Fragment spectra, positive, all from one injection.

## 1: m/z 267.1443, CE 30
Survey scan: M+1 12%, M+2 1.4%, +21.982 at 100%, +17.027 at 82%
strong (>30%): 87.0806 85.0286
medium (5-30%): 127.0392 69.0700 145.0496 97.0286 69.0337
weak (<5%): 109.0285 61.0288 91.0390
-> Ion C11H23O7+, likely [M+H]+ of C11H22O7; structure open. Confidence 0.99. tR 4.6 min.
Fragment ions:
145.0496 = C6H9O4+
127.0392 = C6H7O3+
109.0285 = C6H5O2+
97.0286 = C5H5O2+
87.0806 = C5H11O+
85.0286 = C4H5O2+
69.0700 = C5H9+
69.0337 = C4H5O+
61.0288 = C2H5O2+
Chance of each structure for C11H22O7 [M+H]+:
2-(hydroxymethyl)-6-(4-hydroxypentoxy)oxane-3,4,5-triol, CC(O)CCCOC1OC(CO)C(O)C(O)C1O 0.15
CC(CCO)COC1OC(CO)C(O)C(O)C1O (in silico) 0.03
something else 0.82

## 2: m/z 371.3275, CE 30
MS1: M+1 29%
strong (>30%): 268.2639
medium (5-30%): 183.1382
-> Composition C21H43N2O3+; not identified further. Confidence 0.90. tR 4.6 min.
Fragment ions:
268.2639 = C17H34NO+
183.1382 = C11H19O2+

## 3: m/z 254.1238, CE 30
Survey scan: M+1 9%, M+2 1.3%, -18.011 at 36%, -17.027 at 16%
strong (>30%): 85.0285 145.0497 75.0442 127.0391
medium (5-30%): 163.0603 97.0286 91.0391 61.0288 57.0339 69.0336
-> Ion C9H20NO7+, likely [M+NH4]+ of C9H16O7; structure open. Confidence 0.99. tR 4.7 min.
Fragment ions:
163.0603 = C6H11O5+ (C3H9NO2 lost)
145.0497 = C6H9O4+
127.0391 = C6H7O3+
97.0286 = C5H5O2+
91.0391 = C3H7O3+
85.0285 = C4H5O2+
75.0442 = C3H7O2+
69.0336 = C4H5O+
61.0288 = C2H5O2+
57.0339 = C3H5O+
Chance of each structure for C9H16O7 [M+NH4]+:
CC(=O)COC1OC(CO)C(O)C(O)C1O 0.14
2-(hydroxymethyl)-6-(oxiran-2-ylmethoxy)oxane-3,4,5-triol, OCC1OC(OCC2CO2)C(O)C(O)C1O 0.08
COC1COC2C(O1)OC(CO)C(O)C2O 0.03
something else 0.75

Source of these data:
Species: Arabidopsis thaliana
Instrument: Thermo Q Exactive HF hybrid Orbitrap
Material: plant tissue
Method: HILIC amide, positive mode
Title: Arabidopsis Nit1 knockout metabolomics
